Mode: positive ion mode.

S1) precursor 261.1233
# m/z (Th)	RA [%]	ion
120.0806	100	C8H10N+ loss of C6H7NO3
70.0648	42	C4H8N+ loss of C10H9NO3
86.0598	32	C4H8NO+ loss of C10H9NO2
136.0757	29	C8H10NO+ loss of C6H7NO2
107.0490	21	C7H7O+ loss of C7H10N2O2
114.0548	16	C5H8NO2+ loss of C9H9NO
68.0491	15	C4H6N+ loss of C10H11NO3
98.0596	11	C5H8NO+ loss of C9H9NO2
91.0539	6	C7H7+ loss of C7H10N2O3
155.0805	6	C7H11N2O2+ loss of C7H6O
Annotation: Composition C14H17N2O3+; not identified further. Class: Carboxylic acids and derivatives. RT 5.4 min.

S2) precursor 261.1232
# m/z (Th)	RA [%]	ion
120.0805	100	C8H10N+ loss of C6H7NO3
70.0648	33	C4H8N+ loss of C10H9NO3
86.0598	32	C4H8NO+ loss of C10H9NO2
136.0755	26	C8H10NO+ loss of C6H7NO2
114.0549	17	C5H8NO2+ loss of C9H9NO
107.0488	17	C7H7O+ loss of C7H10N2O2
68.0493	16	C4H6N+ loss of C10H11NO3
98.0593	9	C5H8NO+ loss of C9H9NO2
261.1235	6	C14H17N2O3+ precursor
113.0708	5	C5H9N2O+ loss of C9H8O2
Annotation: Composition C14H17N2O3+; not identified further. RT 5.6 min.

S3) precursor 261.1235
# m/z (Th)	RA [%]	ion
120.0808	100	C8H10N+ loss of C6H7NO3
70.0651	36	C4H8N+ loss of C10H9NO3
136.0757	33	C8H10NO+ loss of C6H7NO2
86.0599	28	C4H8NO+ loss of C10H9NO2
68.0494	20	C4H6N+ loss of C10H11NO3
107.0491	17	C7H7O+ loss of C7H10N2O2
114.0550	14	C5H8NO2+ loss of C9H9NO
98.0600	9	C5H8NO+ loss of C9H9NO2
261.1254	7	C14H17N2O3+ precursor
155.0822	6	C7H11N2O2+ loss of C7H6O
Annotation: Composition C14H17N2O3+; not identified further. RT 5.7 min.

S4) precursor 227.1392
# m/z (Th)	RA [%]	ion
86.0962	100	C5H12N+ loss of C6H7NO3
86.0598	69	C4H8NO+ loss of C7H11NO2
68.0493	43	C4H6N+ loss of C7H13NO3
114.0549	22	C5H8NO2+ loss of C6H11NO
227.1391	18	C11H19N2O3+ precursor
70.0648	13
153.1387	8	C9H17N2+ loss of C2H2O3
72.0443	8
114.0913	8	C6H12NO+ loss of C5H7NO2
55.0541	7
Annotation: Formula C11H18N2O3, ion [M+H]+. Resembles cyclo(L-Leu-L-4-Hyp) (CC(C)CC1NC(=O)C2CC(O)CN2C1=O) but not peak for peak; possibly an isomer. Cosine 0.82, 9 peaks. RT 6.3 min.

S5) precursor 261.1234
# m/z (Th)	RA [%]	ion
120.0806	100	C8H10N+ loss of C6H7NO3
70.0649	44	C4H8N+ loss of C10H9NO3
136.0756	36	C8H10NO+ loss of C6H7NO2
86.0598	35	C4H8NO+ loss of C10H9NO2
107.0491	18	C7H7O+ loss of C7H10N2O2
68.0492	18	C4H6N+ loss of C10H11NO3
114.0547	16	C5H8NO2+ loss of C9H9NO
98.0600	11	C5H8NO+ loss of C9H9NO2
261.1233	7	C14H17N2O3+ precursor
155.0801	5
Annotation: Composition C14H17N2O3+; not identified further. Class: Carboxylic acids and derivatives. RT 6.1 min.

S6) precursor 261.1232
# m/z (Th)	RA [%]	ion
120.0805	100	C8H10N+ loss of C6H7NO3
70.0648	37	C4H8N+ loss of C10H9NO3
86.0597	33	C4H8NO+ loss of C10H9NO2
136.0755	30	C8H10NO+ loss of C6H7NO2
107.0489	19	C7H7O+ loss of C7H10N2O2
114.0546	19	C5H8NO2+ loss of C9H9NO
68.0492	17	C4H6N+ loss of C10H11NO3
98.0600	8	C5H8NO+ loss of C9H9NO2
261.1252	7	C14H17N2O3+ precursor
149.0230	5	C8H5O3+ loss of C6H12N2
Annotation: Likely formula C14H16N2O3 ([M+H]+, ion C14H17N2O3+). RT 5.1 min.
Candidates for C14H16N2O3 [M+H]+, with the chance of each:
- cyclo(Phe-4-Hyp), O=C1C(Cc2ccccc2)N=C(O)C2CC(O)CN12 (0.30)
- cyclo(tyrosyl-prolyl), O=C1NC(Cc2ccc(O)cc2)C(=O)N2CCCC12 (0.27)
- cyclo(-L-Phe-D-6-Hyp), O=C1C(Cc2ccccc2)N=C(O)C2(O)CCCN12 (0.09)
- O=C1NC(Cc2ccccc2)C(=O)N2CCC(O)C12 (0.03)
- not listed (0.31)

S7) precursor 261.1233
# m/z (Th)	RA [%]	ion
120.0806	100	C8H10N+ loss of C6H7NO3
70.0649	38	C4H8N+ loss of C10H9NO3
86.0598	33	C4H8NO+ loss of C10H9NO2
136.0755	31	C8H10NO+ loss of C6H7NO2
107.0489	20	C7H7O+ loss of C7H10N2O2
114.0548	17	C5H8NO2+ loss of C9H9NO
68.0492	17	C4H6N+ loss of C10H11NO3
261.1249	10	C14H17N2O3+ precursor
98.0597	7	C5H8NO+ loss of C9H9NO2
91.0537	5	C7H7+ loss of C7H10N2O3
Annotation: Composition C14H17N2O3+; not identified further. RT 6.0 min.

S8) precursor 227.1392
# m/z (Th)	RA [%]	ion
86.0961	100	C5H12N+ loss of C6H7NO3
86.0597	46	C4H8NO+ loss of C7H11NO2
68.0492	27	C4H6N+ loss of C7H13NO3
114.0547	13	C5H8NO2+ loss of C6H11NO
70.0648	10
227.1397	8	C11H19N2O3+ precursor
114.0910	7	C6H12NO+ loss of C5H7NO2
69.0696	6
72.0443	5
100.1121	4
Annotation: Formula C11H18N2O3, ion [M+H]+. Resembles cyclo(L-Leu-L-4-Hyp) (CC(C)CC1NC(=O)C2CC(O)CN2C1=O) but not peak for peak; possibly an isomer. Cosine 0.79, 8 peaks. RT 5.0 min.

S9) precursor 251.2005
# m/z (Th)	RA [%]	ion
95.0853	100	C7H11+ loss of C9H16O2
81.0696	77	C6H9+ loss of C10H18O2
67.0540	71	C5H7+ loss of C11H20O2
109.1010	57	C8H13+ loss of C8H14O2
93.0696	18	C7H9+ loss of C9H18O2
79.0540	17	C6H7+ loss of C10H20O2
55.0540	17	C4H7+ loss of C12H20O2
107.0852	15	C8H11+ loss of C8H16O2
121.1010	12	C9H13+ loss of C7H14O2
69.0696	11	C5H9+ loss of C11H18O2
Annotation: Composition C16H27O2+; not identified further. Class: Fatty Acyls. RT 5.7 min.

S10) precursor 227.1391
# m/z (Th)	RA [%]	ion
86.0962	100	C5H12N+ loss of C6H7NO3
86.0598	72	C4H8NO+ loss of C7H11NO2
68.0492	39	C4H6N+ loss of C7H13NO3
114.0548	23	C5H8NO2+ loss of C6H11NO
70.0649	13	C4H8N+ loss of C7H11NO3
227.1398	11	C11H19N2O3+ precursor
100.1120	8
136.1126	6	C9H14N+ loss of C2H5NO3
114.0915	6	C6H12NO+ loss of C5H7NO2
181.1337	5	C10H17N2O+ loss of CH2O2
Annotation: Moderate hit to cyclo(L-Leu-L-4-Hyp), C(C(C)C)C1NC(=O)C2CC(O)CN2C1=O; C11H18N2O3 as [M+H]+. The formula is firmer than the structure. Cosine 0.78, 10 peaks. RT 5.2 min.

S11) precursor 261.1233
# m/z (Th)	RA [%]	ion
120.0807	100	C8H10N+ loss of C6H7NO3
70.0649	37	C4H8N+ loss of C10H9NO3
86.0599	31	C4H8NO+ loss of C10H9NO2
136.0758	27	C8H10NO+ loss of C6H7NO2
68.0493	20	C4H6N+ loss of C10H11NO3
107.0490	15	C7H7O+ loss of C7H10N2O2
114.0546	14	C5H8NO2+ loss of C9H9NO
98.0600	10	C5H8NO+ loss of C9H9NO2
261.1258	10	C14H17N2O3+ precursor
81.0332	8	C5H5O+ loss of C9H12N2O2
Annotation: Likely formula C14H16N2O3 ([M+H]+, ion C14H17N2O3+). RT 5.0 min.
Candidates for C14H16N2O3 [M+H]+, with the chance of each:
- cyclo(Phe-4-Hyp), O=C1C(Cc2ccccc2)N=C(O)C2CC(O)CN12 (0.30)
- cyclo(tyrosyl-prolyl), O=C1NC(Cc2ccc(O)cc2)C(=O)N2CCCC12 (0.27)
- cyclo(-L-Phe-D-6-Hyp), O=C1C(Cc2ccccc2)N=C(O)C2(O)CCCN12 (0.09)
- O=C1NC(Cc2ccccc2)C(=O)N2CCC(O)C12 (0.03)
- not listed (0.31)

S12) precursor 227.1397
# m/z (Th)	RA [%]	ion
86.0962	100	C5H12N+ loss of C6H7NO3
86.0598	85	C4H8NO+ loss of C7H11NO2
68.0492	48	C4H6N+ loss of C7H13NO3
114.0548	29	C5H8NO2+ loss of C6H11NO
227.1392	18	C11H19N2O3+ precursor
70.0648	14	C4H8N+ loss of C7H11NO3
153.1386	8	C9H17N2+ loss of C2H2O3
114.0911	7	C6H12NO+ loss of C5H7NO2
72.0442	7	C3H6NO+ loss of C8H13NO2
80.0491	6	C5H6N+ loss of C6H13NO3
Annotation: [M+H]+ of C11H18N2O3. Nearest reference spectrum cyclo(L-Leu-L-4-Hyp), CC(C)CC1NC(=O)C2CC(O)CN2C1=O; the fit is partial, so an isomer is as likely. RT 6.2 min.

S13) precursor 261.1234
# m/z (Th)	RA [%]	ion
120.0808	100	C8H10N+ loss of C6H7NO3
70.0650	44	C4H8N+ loss of C10H9NO3
86.0599	29	C4H8NO+ loss of C10H9NO2
136.0758	29	C8H10NO+ loss of C6H7NO2
68.0493	19	C4H6N+ loss of C10H11NO3
107.0490	17	C7H7O+ loss of C7H10N2O2
114.0550	15	C5H8NO2+ loss of C9H9NO
98.0601	10	C5H8NO+ loss of C9H9NO2
261.1236	5	C14H17N2O3+ precursor
133.1537	4
Annotation: Likely formula C14H16N2O3 ([M+H]+, ion C14H17N2O3+). RT 5.9 min.
Candidates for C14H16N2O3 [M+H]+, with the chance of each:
- cyclo(Phe-4-Hyp), O=C1C(Cc2ccccc2)N=C(O)C2CC(O)CN12 (0.30)
- cyclo(tyrosyl-prolyl), O=C1NC(Cc2ccc(O)cc2)C(=O)N2CCCC12 (0.27)
- cyclo(-L-Phe-D-6-Hyp), O=C1C(Cc2ccccc2)N=C(O)C2(O)CCCN12 (0.09)
- O=C1NC(Cc2ccccc2)C(=O)N2CCC(O)C12 (0.03)
- not listed (0.31)

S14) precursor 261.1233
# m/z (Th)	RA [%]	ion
120.0807	100	C8H10N+ loss of C6H7NO3
70.0649	39	C4H8N+ loss of C10H9NO3
86.0598	38	C4H8NO+ loss of C10H9NO2
136.0757	34	C8H10NO+ loss of C6H7NO2
68.0493	19	C4H6N+ loss of C10H11NO3
107.0490	19	C7H7O+ loss of C7H10N2O2
114.0546	18	C5H8NO2+ loss of C9H9NO
98.0598	12	C5H8NO+ loss of C9H9NO2
261.1247	8	C14H17N2O3+ precursor
91.0538	6	C7H7+ loss of C7H10N2O3
Annotation: Composition C14H17N2O3+; not identified further. Class: Carboxylic acids and derivatives. RT 6.3 min.

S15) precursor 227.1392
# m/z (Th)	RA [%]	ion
86.0962	100	C5H12N+ loss of C6H7NO3
86.0598	65	C4H8NO+ loss of C7H11NO2
68.0492	36	C4H6N+ loss of C7H13NO3
114.0548	20	C5H8NO2+ loss of C6H11NO
227.1394	15	C11H19N2O3+ precursor
70.0648	11	C4H8N+ loss of C7H11NO3
209.1179	9
153.1382	8	C9H17N2+ loss of C2H2O3
181.0859	7
95.0489	7
Annotation: C11H18N2O3, [M+H]+: cyclo(L-Leu-L-4-Hyp) or an isomer (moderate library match). C1(=O)NC(CC(C)C)C(=O)N2CC(O)CC12. RT 5.5 min.

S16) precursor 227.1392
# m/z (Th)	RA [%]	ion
86.0961	100	C5H12N+ loss of C6H7NO3
86.0598	47	C4H8NO+ loss of C7H11NO2
68.0492	23	C4H6N+ loss of C7H13NO3
114.0549	12	C5H8NO2+ loss of C6H11NO
227.1393	11	C11H19N2O3+ precursor
70.0648	10	C4H8N+ loss of C7H11NO3
114.0913	7	C6H12NO+ loss of C5H7NO2
69.0697	6	C5H9+ loss of C6H10N2O3
72.0442	6	C3H6NO+ loss of C8H13NO2
153.1384	5	C9H17N2+ loss of C2H2O3
Annotation: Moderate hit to cyclo(L-Leu-L-4-Hyp), CC(C)CC1NC(=O)C2CC(O)CN2C1=O; C11H18N2O3 as [M+H]+. The formula is firmer than the structure. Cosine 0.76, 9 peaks. RT 5.0 min.

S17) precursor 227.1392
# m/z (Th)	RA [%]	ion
86.0962	100	C5H12N+ loss of C6H7NO3
86.0598	72	C4H8NO+ loss of C7H11NO2
68.0492	36	C4H6N+ loss of C7H13NO3
114.0550	22	C5H8NO2+ loss of C6H11NO
227.1399	12	C11H19N2O3+ precursor
70.0649	11
153.1384	10	C9H17N2+ loss of C2H2O3
109.1013	9
114.0914	7	C6H12NO+ loss of C5H7NO2
55.0543	7
Annotation: Level 3: C11H18N2O3 | [M+H]+ | cyclo(L-Leu-L-4-Hyp) or isomer | CC(C)CC1NC(=O)C2CC(O)CN2C1=O. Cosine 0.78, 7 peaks. RT 6.4 min.

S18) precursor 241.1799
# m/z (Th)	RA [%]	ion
57.0697	100	C4H9+ loss of C10H16O3
109.1008	34	C8H13+ loss of C6H12O3
67.0539	22	C5H7+ loss of C9H18O3
79.0538	16	C6H7+ loss of C8H18O3
91.0543	11	C7H7+ loss of C7H18O3
93.0698	10	C7H9+ loss of C7H16O3
55.0541	10	C4H7+ loss of C10H18O3
95.0853	10	C7H11+ loss of C7H14O3
107.0853	10	C8H11+ loss of C6H14O3
81.0694	9	C6H9+ loss of C8H16O3
Annotation: Likely formula C14H24O3 ([M+H]+, ion C14H25O3+). RT 6.2 min.

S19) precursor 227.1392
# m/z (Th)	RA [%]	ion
86.0962	100	C5H12N+ loss of C6H7NO3
86.0598	68	C4H8NO+ loss of C7H11NO2
68.0492	33	C4H6N+ loss of C7H13NO3
114.0547	20	C5H8NO2+ loss of C6H11NO
227.1397	12	C11H19N2O3+ precursor
70.0649	11	C4H8N+ loss of C7H11NO3
100.1119	7
153.1387	7	C9H17N2+ loss of C2H2O3
114.0911	6	C6H12NO+ loss of C5H7NO2
136.1115	5	C9H14N+ loss of C2H5NO3
Annotation: [M+H]+ of C11H18N2O3. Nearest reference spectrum cyclo(L-Leu-L-4-Hyp), CC(C)CC1NC(=O)C2CC(O)CN2C1=O; the fit is partial, so an isomer is as likely. RT 5.2 min.

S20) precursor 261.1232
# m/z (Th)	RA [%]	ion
120.0806	100	C8H10N+ loss of C6H7NO3
70.0648	37	C4H8N+ loss of C10H9NO3
86.0598	31	C4H8NO+ loss of C10H9NO2
136.0756	30	C8H10NO+ loss of C6H7NO2
68.0491	18	C4H6N+ loss of C10H11NO3
114.0548	17	C5H8NO2+ loss of C9H9NO
107.0490	15	C7H7O+ loss of C7H10N2O2
98.0596	8	C5H8NO+ loss of C9H9NO2
155.0813	8	C7H11N2O2+ loss of C7H6O
261.1236	5	C14H17N2O3+ precursor
Annotation: Composition C14H17N2O3+; not identified further. RT 5.3 min.

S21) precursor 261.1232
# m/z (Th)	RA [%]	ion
120.0806	100	C8H10N+ loss of C6H7NO3
70.0649	45	C4H8N+ loss of C10H9NO3
86.0597	33	C4H8NO+ loss of C10H9NO2
136.0757	31	C8H10NO+ loss of C6H7NO2
114.0548	21	C5H8NO2+ loss of C9H9NO
68.0493	19	C4H6N+ loss of C10H11NO3
107.0488	17	C7H7O+ loss of C7H10N2O2
98.0598	10	C5H8NO+ loss of C9H9NO2
261.1262	8
170.0693	5
Annotation: Composition C14H17N2O3+; not identified further. RT 5.8 min.

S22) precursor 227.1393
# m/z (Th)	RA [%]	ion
86.0968	100	C5H12N+ loss of C6H7NO3
86.0603	60	C4H8NO+ loss of C7H11NO2
68.0497	35	C4H6N+ loss of C7H13NO3
114.0554	19	C5H8NO2+ loss of C6H11NO
227.1407	16	C11H19N2O3+ precursor
70.0654	11	C4H8N+ loss of C7H11NO3
81.0702	8	C6H9+ loss of C5H10N2O3
93.0703	8	C7H9+ loss of C4H10N2O3
95.0858	7
55.0544	7
Annotation: C11H18N2O3, [M+H]+: cyclo(L-Leu-L-4-Hyp) or an isomer (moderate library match). CC(C)CC1NC(=O)C2CC(O)CN2C1=O. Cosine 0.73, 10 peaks. RT 6.1 min.

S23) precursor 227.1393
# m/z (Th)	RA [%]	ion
86.0961	100	C5H12N+ loss of C6H7NO3
86.0597	67	C4H8NO+ loss of C7H11NO2
68.0491	34	C4H6N+ loss of C7H13NO3
114.0547	24	C5H8NO2+ loss of C6H11NO
227.1393	14	C11H19N2O3+ precursor
70.0648	13	C4H8N+ loss of C7H11NO3
153.1382	10	C9H17N2+ loss of C2H2O3
67.0540	7	C5H7+ loss of C6H12N2O3
109.1007	7
55.0542	7
Annotation: Formula C11H18N2O3, ion [M+H]+. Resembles cyclo(L-Leu-L-4-Hyp) (N1C(=O)C2CC(O)CN2C(=O)C1CC(C)C) but not peak for peak; possibly an isomer. RT 6.0 min.

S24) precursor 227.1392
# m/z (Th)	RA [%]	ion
86.0962	100	C5H12N+ loss of C6H7NO3
86.0598	48	C4H8NO+ loss of C7H11NO2
68.0492	25	C4H6N+ loss of C7H13NO3
114.0549	13	C5H8NO2+ loss of C6H11NO
114.0911	9	C6H12NO+ loss of C5H7NO2
70.0649	9
227.1392	8	C11H19N2O3+ precursor
72.0441	8
153.1386	5	C9H17N2+ loss of C2H2O3
93.0701	5
Annotation: C11H18N2O3, [M+H]+: cyclo(L-Leu-L-4-Hyp) or an isomer (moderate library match). CC(C)CC1NC(=O)C2CC(O)CN2C1=O. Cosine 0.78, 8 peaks. RT 5.4 min.

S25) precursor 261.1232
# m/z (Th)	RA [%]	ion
120.0807	100	C8H10N+ loss of C6H7NO3
70.0649	39	C4H8N+ loss of C10H9NO3
136.0756	31	C8H10NO+ loss of C6H7NO2
86.0598	30	C4H8NO+ loss of C10H9NO2
68.0492	18	C4H6N+ loss of C10H11NO3
114.0548	14	C5H8NO2+ loss of C9H9NO
107.0489	13	C7H7O+ loss of C7H10N2O2
98.0597	10	C5H8NO+ loss of C9H9NO2
261.1268	7
119.0491	5	C8H7O+ loss of C6H10N2O2
Annotation: Composition C14H17N2O3+; not identified further. Class: Carboxylic acids and derivatives. RT 6.4 min.

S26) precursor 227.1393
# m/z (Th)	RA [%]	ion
86.0961	100	C5H12N+ loss of C6H7NO3
86.0598	57	C4H8NO+ loss of C7H11NO2
68.0492	30	C4H6N+ loss of C7H13NO3
114.0548	18	C5H8NO2+ loss of C6H11NO
227.1391	12	C11H19N2O3+ precursor
70.0649	11
114.0912	6	C6H12NO+ loss of C5H7NO2
72.0439	5
100.1123	5
153.1378	5	C9H17N2+ loss of C2H2O3
Annotation: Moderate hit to cyclo(L-Leu-L-4-Hyp), CC(C)CC1NC(=O)C2CC(O)CN2C1=O; C11H18N2O3 as [M+H]+. The formula is firmer than the structure. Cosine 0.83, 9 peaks. RT 5.5 min.

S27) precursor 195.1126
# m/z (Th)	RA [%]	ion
151.1230	100	C9H15N2+ loss of CO2
149.1074	54	C9H13N2+ loss of CH2O2
70.0649	20	C4H8N+ loss of C6H7NO2
136.0996	9
122.0839	8
195.1136	6	C10H15N2O2+ precursor
98.0599	6	C5H8NO+ loss of C5H7NO
79.0538	5	C6H7+ loss of C4H8N2O2
93.0697	4	C7H9+ loss of C3H6N2O2
123.0916	4
Annotation: Likely formula C10H14N2O2 ([M+H]+, ion C10H15N2O2+). RT 5.0 min.

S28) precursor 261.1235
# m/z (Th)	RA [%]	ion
120.0807	100	C8H10N+ loss of C6H7NO3
136.0757	36	C8H10NO+ loss of C6H7NO2
70.0649	34	C4H8N+ loss of C10H9NO3
86.0598	28	C4H8NO+ loss of C10H9NO2
114.0549	19	C5H8NO2+ loss of C9H9NO
68.0492	18	C4H6N+ loss of C10H11NO3
107.0490	14	C7H7O+ loss of C7H10N2O2
98.0599	10	C5H8NO+ loss of C9H9NO2
261.1235	9	C14H17N2O3+ precursor
149.0236	4	C8H5O3+ loss of C6H12N2
Annotation: Composition C14H17N2O3+; not identified further. RT 6.1 min.

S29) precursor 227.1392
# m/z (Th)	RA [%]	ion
86.0961	100	C5H12N+ loss of C6H7NO3
86.0598	68	C4H8NO+ loss of C7H11NO2
68.0492	36	C4H6N+ loss of C7H13NO3
114.0547	19	C5H8NO2+ loss of C6H11NO
227.1390	15	C11H19N2O3+ precursor
70.0648	12	C4H8N+ loss of C7H11NO3
153.1387	7	C9H17N2+ loss of C2H2O3
69.0698	6	C5H9+ loss of C6H10N2O3
114.0911	5	C6H12NO+ loss of C5H7NO2
136.1117	5	C9H14N+ loss of C2H5NO3
Annotation: Formula C11H18N2O3, ion [M+H]+. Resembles cyclo(L-Leu-L-4-Hyp) (CC(C)CC1NC(=O)C2CC(O)CN2C1=O) but not peak for peak; possibly an isomer. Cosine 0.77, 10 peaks. RT 5.3 min.

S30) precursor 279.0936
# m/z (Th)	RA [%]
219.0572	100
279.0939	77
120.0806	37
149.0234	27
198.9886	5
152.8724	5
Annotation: Unknown. RT 4.9 min.

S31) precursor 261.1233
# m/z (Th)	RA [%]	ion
120.0805	100	C8H10N+ loss of C6H7NO3
70.0648	39	C4H8N+ loss of C10H9NO3
86.0598	36	C4H8NO+ loss of C10H9NO2
136.0756	26	C8H10NO+ loss of C6H7NO2
107.0489	20	C7H7O+ loss of C7H10N2O2
68.0491	19	C4H6N+ loss of C10H11NO3
114.0548	16	C5H8NO2+ loss of C9H9NO
98.0598	15	C5H8NO+ loss of C9H9NO2
261.1266	7
170.0680	5
Annotation: Likely formula C14H16N2O3 ([M+H]+, ion C14H17N2O3+). Class: Carboxylic acids and derivatives. RT 5.3 min.
Candidates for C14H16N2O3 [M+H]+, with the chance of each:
- cyclo(Phe-4-Hyp), O=C1C(Cc2ccccc2)N=C(O)C2CC(O)CN12 (0.30)
- cyclo(tyrosyl-prolyl), O=C1NC(Cc2ccc(O)cc2)C(=O)N2CCCC12 (0.27)
- cyclo(-L-Phe-D-6-Hyp), O=C1C(Cc2ccccc2)N=C(O)C2(O)CCCN12 (0.09)
- O=C1NC(Cc2ccccc2)C(=O)N2CCC(O)C12 (0.03)
- not listed (0.31)

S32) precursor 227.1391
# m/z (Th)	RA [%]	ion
86.0968	100	C5H12N+ loss of C6H7NO3
86.0604	64	C4H8NO+ loss of C7H11NO2
68.0497	40	C4H6N+ loss of C7H13NO3
114.0556	23	C5H8NO2+ loss of C6H11NO
70.0653	15	C4H8N+ loss of C7H11NO3
227.1400	12	C11H19N2O3+ precursor
153.1393	8	C9H17N2+ loss of C2H2O3
69.0701	7	C5H9+ loss of C6H10N2O3
72.0444	6	C3H6NO+ loss of C8H13NO2
181.1344	6
Annotation: Tentative: cyclo(L-Leu-L-4-Hyp) (C11H18N2O3, [M+H]+), CC(C)CC1NC(=O)C2CC(O)CN2C1=O, or a close isomer. RT 5.9 min.

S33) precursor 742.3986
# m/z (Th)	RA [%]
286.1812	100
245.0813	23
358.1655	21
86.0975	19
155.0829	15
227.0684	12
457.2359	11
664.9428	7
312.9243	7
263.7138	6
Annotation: No confident match or formula. RT 5.0 min.

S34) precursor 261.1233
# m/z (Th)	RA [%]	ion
120.0806	100	C8H10N+ loss of C6H7NO3
70.0649	36	C4H8N+ loss of C10H9NO3
86.0598	31	C4H8NO+ loss of C10H9NO2
136.0758	29	C8H10NO+ loss of C6H7NO2
68.0491	19	C4H6N+ loss of C10H11NO3
107.0488	14	C7H7O+ loss of C7H10N2O2
114.0548	13	C5H8NO2+ loss of C9H9NO
98.0600	11	C5H8NO+ loss of C9H9NO2
261.1239	9	C14H17N2O3+ precursor
65.0386	4
Annotation: Likely formula C14H16N2O3 ([M+H]+, ion C14H17N2O3+). RT 5.5 min.
Candidates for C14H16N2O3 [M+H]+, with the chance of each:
- cyclo(Phe-4-Hyp), O=C1C(Cc2ccccc2)N=C(O)C2CC(O)CN12 (0.30)
- cyclo(tyrosyl-prolyl), O=C1NC(Cc2ccc(O)cc2)C(=O)N2CCCC12 (0.27)
- cyclo(-L-Phe-D-6-Hyp), O=C1C(Cc2ccccc2)N=C(O)C2(O)CCCN12 (0.09)
- O=C1NC(Cc2ccccc2)C(=O)N2CCC(O)C12 (0.03)
- not listed (0.31)

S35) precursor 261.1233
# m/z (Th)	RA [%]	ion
120.0807	100	C8H10N+ loss of C6H7NO3
136.0757	36	C8H10NO+ loss of C6H7NO2
86.0598	34	C4H8NO+ loss of C10H9NO2
70.0649	33	C4H8N+ loss of C10H9NO3
68.0492	21	C4H6N+ loss of C10H11NO3
107.0489	19	C7H7O+ loss of C7H10N2O2
114.0547	13	C5H8NO2+ loss of C9H9NO
98.0599	10	C5H8NO+ loss of C9H9NO2
261.1250	9	C14H17N2O3+ precursor
91.0543	6	C7H7+ loss of C7H10N2O3
Annotation: Likely formula C14H16N2O3 ([M+H]+, ion C14H17N2O3+). Class: Carboxylic acids and derivatives. RT 6.2 min.
Candidates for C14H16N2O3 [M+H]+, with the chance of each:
- cyclo(Phe-4-Hyp), O=C1C(Cc2ccccc2)N=C(O)C2CC(O)CN12 (0.30)
- cyclo(tyrosyl-prolyl), O=C1NC(Cc2ccc(O)cc2)C(=O)N2CCCC12 (0.27)
- cyclo(-L-Phe-D-6-Hyp), O=C1C(Cc2ccccc2)N=C(O)C2(O)CCCN12 (0.09)
- O=C1NC(Cc2ccccc2)C(=O)N2CCC(O)C12 (0.03)
- not listed (0.31)

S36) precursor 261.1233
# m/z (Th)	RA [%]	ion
120.0806	100	C8H10N+ loss of C6H7NO3
70.0648	37	C4H8N+ loss of C10H9NO3
136.0756	30	C8H10NO+ loss of C6H7NO2
86.0598	29	C4H8NO+ loss of C10H9NO2
68.0492	18	C4H6N+ loss of C10H11NO3
114.0548	18	C5H8NO2+ loss of C9H9NO
98.0598	17	C5H8NO+ loss of C9H9NO2
107.0489	16	C7H7O+ loss of C7H10N2O2
170.0687	6
155.0818	6	C7H11N2O2+ loss of C7H6O
Annotation: Composition C14H17N2O3+; not identified further. Class: Carboxylic acids and derivatives. RT 5.7 min.

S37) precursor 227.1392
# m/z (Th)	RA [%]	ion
86.0961	100	C5H12N+ loss of C6H7NO3
86.0598	36	C4H8NO+ loss of C7H11NO2
68.0492	22	C4H6N+ loss of C7H13NO3
114.0547	13	C5H8NO2+ loss of C6H11NO
227.1391	8	C11H19N2O3+ precursor
70.0648	8
114.0914	8	C6H12NO+ loss of C5H7NO2
72.0441	5
154.1589	5
153.1383	5	C9H17N2+ loss of C2H2O3
Annotation: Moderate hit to cyclo(L-Leu-L-4-Hyp), CC(C)CC1NC(=O)C2CC(O)CN2C1=O; C11H18N2O3 as [M+H]+. The formula is firmer than the structure. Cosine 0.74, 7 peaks. RT 5.6 min.

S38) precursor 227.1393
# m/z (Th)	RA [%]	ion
86.0967	100	C5H12N+ loss of C6H7NO3
86.0603	67	C4H8NO+ loss of C7H11NO2
68.0497	34	C4H6N+ loss of C7H13NO3
114.0556	19	C5H8NO2+ loss of C6H11NO
70.0653	14
227.1407	11	C11H19N2O3+ precursor
100.1125	9
114.0920	8	C6H12NO+ loss of C5H7NO2
153.1386	7	C9H17N2+ loss of C2H2O3
181.1341	5	C10H17N2O+ loss of CH2O2
Annotation: Level 3: C11H18N2O3 | [M+H]+ | cyclo(L-Leu-L-4-Hyp) or isomer | CC(C)CC1NC(=O)C2CC(O)CN2C1=O. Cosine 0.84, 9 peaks. RT 5.7 min.

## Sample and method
Source: Amycolatopsis japonicum
Instrument: Orbitrap ID-X
Preparation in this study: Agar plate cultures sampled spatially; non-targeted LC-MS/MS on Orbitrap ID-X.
Setting: agar plate
Study: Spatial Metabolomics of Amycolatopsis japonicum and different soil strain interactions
